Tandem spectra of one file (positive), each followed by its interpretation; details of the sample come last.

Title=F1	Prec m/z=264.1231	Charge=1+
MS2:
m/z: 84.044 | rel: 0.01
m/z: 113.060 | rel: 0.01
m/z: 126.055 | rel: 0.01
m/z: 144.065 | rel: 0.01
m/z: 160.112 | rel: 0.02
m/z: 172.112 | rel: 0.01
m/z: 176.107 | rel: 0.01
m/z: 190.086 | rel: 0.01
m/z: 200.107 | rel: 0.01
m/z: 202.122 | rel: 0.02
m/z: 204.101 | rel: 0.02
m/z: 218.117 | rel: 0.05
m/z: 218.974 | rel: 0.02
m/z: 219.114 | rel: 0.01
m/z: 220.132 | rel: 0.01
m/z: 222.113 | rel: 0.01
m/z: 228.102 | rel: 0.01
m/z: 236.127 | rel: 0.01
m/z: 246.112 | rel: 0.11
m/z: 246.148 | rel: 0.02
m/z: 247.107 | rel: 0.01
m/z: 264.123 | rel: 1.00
Fragments: 246.112 C14H16NO3+, 218.117 C13H16NO2+, 204.101 C12H14NO2+, 160.112 C11H14N+. Composition C14H18NO4+; not identified further. RT 1.9 min.

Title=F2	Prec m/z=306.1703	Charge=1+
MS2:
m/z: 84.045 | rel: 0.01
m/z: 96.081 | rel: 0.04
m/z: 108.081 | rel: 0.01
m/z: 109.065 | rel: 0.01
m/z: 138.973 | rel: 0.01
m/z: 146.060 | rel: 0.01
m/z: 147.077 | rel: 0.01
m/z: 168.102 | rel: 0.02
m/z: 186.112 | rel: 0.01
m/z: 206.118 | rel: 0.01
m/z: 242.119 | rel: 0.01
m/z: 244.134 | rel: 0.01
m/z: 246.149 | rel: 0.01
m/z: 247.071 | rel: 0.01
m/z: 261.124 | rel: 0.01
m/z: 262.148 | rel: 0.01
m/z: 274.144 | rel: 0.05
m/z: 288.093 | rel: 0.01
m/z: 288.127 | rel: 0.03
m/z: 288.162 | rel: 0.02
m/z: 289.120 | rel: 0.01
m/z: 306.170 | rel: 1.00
Peaks explained: 274.144 C16H20NO3+, 96.081 C6H10N+. Composition C17H24NO4+; not identified further. RT 2.0 min.

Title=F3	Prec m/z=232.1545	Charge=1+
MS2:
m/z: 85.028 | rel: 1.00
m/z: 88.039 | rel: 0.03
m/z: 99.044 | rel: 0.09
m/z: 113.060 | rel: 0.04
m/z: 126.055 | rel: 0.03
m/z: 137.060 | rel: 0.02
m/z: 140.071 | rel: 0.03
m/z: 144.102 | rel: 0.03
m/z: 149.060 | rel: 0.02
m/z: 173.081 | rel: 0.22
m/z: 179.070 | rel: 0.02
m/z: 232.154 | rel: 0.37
Assigned ions: 173.081 C8H13O4+, 99.044 C5H7O2+, 85.028 C4H5O2+. Lipid: CAR 4:0 (C11H21NO4, [M+H]+). RT 2.0 min.

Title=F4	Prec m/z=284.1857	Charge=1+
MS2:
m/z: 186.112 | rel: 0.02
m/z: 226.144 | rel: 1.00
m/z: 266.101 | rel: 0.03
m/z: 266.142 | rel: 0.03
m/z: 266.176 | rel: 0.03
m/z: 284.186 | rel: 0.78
Composition C15H26NO4+; not identified further. RT 2.0 min.

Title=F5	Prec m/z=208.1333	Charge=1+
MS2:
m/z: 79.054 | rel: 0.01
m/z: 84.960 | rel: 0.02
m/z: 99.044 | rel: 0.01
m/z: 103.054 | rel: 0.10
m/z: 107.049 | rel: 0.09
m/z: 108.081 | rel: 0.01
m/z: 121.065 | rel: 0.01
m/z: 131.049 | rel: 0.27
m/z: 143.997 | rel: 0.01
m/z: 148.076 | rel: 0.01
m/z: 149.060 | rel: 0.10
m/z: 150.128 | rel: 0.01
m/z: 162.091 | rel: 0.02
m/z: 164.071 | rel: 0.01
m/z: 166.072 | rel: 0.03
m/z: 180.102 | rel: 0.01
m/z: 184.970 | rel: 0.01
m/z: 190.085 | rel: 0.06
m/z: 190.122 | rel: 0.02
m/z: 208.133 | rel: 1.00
Peaks explained: 190.122 C12H16NO+, 162.091 C10H12NO+, 149.060 C9H9O2+, 131.049 C9H7O+, 107.049 C7H7O+, 103.054 C8H7+. Composition C12H18NO2+; not identified further. RT 2.0 min.

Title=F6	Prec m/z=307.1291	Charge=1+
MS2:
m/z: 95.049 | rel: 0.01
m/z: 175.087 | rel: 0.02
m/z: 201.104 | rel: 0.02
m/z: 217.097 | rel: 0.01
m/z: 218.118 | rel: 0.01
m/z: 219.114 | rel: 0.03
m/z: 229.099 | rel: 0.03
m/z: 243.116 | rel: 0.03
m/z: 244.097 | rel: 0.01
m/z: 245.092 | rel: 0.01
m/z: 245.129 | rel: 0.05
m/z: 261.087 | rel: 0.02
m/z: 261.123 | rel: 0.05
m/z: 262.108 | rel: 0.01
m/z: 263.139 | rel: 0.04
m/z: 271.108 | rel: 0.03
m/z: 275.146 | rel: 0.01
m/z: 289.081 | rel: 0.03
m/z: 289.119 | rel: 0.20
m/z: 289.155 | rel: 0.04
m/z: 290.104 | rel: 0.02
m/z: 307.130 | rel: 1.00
Fragments: 289.119 C15H17N2O4+, 271.108 C15H15N2O3+, 263.139 C14H19N2O3+, 261.123 C14H17N2O3+, 245.129 C14H17N2O2+, 175.087 C10H11N2O+. Composition C15H19N2O5+; not identified further. RT 2.0 min.

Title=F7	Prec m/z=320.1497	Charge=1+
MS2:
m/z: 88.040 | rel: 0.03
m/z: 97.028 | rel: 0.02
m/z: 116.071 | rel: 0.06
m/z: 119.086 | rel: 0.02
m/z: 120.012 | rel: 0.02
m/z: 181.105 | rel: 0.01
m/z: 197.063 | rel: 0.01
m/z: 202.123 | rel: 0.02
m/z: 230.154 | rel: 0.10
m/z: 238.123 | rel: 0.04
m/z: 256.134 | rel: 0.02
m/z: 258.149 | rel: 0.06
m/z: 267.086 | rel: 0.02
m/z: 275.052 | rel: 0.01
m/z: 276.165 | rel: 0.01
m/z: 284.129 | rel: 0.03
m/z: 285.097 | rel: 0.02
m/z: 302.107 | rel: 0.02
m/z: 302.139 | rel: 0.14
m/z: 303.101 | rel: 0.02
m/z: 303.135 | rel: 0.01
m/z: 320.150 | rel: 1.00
Main product ions: 302.139 C17H20NO4+, 258.149 C16H20NO2+, 230.154 C15H20NO+, 116.071 C5H10NO2+. C17H22NO5+; most likely C17H21NO5 as [M+H]+. No structure assigned. RT 2.0 min.

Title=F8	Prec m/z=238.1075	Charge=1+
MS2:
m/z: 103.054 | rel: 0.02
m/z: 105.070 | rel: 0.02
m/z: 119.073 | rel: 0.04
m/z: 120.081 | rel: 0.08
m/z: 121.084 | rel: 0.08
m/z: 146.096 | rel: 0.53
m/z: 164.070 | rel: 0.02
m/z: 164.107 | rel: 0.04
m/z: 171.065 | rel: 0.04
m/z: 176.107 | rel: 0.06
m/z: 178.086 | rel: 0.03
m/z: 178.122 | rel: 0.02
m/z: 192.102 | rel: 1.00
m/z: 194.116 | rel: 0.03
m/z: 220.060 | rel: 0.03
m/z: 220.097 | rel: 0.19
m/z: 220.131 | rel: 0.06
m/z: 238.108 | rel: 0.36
Fragment formulas: 220.097 C12H14NO3+, 192.102 C11H14NO2+, 176.107 C11H14NO+, 164.107 C10H14NO+, 146.096 C10H12N+, 120.081 C8H10N+. C12H16NO4+; most likely C12H15NO4 as [M+H]+. No structure assigned. Class: Carboxylic acids and derivatives. RT 2.0 min.

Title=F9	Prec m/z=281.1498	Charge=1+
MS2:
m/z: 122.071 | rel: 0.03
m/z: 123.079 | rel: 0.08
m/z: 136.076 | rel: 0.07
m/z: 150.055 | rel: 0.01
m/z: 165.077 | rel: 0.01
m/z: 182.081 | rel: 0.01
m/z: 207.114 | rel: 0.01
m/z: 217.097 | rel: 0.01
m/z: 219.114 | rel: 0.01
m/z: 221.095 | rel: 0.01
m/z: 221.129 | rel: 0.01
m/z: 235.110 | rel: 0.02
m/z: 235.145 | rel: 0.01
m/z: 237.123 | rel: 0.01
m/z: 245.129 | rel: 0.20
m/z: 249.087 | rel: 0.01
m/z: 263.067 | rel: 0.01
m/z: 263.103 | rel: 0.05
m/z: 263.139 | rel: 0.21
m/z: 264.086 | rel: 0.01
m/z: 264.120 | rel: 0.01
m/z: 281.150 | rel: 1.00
Assigned ions: 263.139 C14H19N2O3+, 245.129 C14H17N2O2+, 235.145 C13H19N2O2+, 221.129 C12H17N2O2+, 182.081 C9H12NO3+, 136.076 C8H10NO+. Composition C14H21N2O4+; not identified further. RT 2.0 min.

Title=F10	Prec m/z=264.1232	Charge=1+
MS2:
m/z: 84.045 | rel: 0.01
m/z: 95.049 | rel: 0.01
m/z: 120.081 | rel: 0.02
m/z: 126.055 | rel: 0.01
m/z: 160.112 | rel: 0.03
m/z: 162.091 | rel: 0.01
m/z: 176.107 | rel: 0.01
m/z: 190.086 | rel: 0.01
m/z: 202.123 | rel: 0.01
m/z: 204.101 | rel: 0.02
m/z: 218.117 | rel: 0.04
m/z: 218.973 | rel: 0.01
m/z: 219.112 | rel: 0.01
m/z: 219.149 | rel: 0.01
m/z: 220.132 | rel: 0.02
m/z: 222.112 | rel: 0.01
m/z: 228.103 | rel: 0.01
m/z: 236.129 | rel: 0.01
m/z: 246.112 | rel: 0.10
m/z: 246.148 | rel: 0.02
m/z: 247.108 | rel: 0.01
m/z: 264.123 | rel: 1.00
Fragment formulas: 246.112 C14H16NO3+, 218.117 C13H16NO2+, 160.112 C11H14N+, 120.081 C8H10N+. Composition C14H18NO4+; not identified further. RT 2.0 min.

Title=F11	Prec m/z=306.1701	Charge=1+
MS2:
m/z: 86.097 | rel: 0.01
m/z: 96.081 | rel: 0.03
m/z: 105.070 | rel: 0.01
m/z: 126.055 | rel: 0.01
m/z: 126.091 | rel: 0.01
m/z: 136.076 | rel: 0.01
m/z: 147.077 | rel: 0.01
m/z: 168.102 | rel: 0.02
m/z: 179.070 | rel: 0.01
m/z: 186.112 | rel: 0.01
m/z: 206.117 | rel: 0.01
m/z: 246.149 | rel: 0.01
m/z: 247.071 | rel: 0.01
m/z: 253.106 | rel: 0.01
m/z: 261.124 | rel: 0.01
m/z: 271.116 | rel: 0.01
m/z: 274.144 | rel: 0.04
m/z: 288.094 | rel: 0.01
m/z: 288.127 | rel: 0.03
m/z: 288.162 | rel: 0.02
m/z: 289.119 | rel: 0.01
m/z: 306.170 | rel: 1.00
Assigned ions: 274.144 C16H20NO3+, 246.149 C15H20NO2+, 186.112 C9H16NO3+, 168.102 C9H14NO2+, 126.055 C6H8NO2+, 96.081 C6H10N+. Composition C17H24NO4+; not identified further. RT 2.1 min.

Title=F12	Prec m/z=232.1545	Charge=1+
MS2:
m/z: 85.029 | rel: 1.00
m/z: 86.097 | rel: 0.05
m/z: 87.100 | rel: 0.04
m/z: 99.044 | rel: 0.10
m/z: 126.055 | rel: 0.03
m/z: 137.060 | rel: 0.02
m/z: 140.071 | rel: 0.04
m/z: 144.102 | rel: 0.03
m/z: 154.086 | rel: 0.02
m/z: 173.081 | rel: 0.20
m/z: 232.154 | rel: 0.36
Peaks explained: 173.081 C8H13O4+, 99.044 C5H7O2+, 86.097 C5H12N+, 85.029 C4H5O2+. [M+H]+ of CAR 4:0, C11H21NO4 (rule-based lipid annotation). RT 2.1 min.

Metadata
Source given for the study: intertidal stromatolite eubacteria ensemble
Acquired on: Q Exactive
Extract: methanol (100%)
Method: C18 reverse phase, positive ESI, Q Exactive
Site: S9
Material: pool water (dissolved organic matter)
Setting: marine water
Study: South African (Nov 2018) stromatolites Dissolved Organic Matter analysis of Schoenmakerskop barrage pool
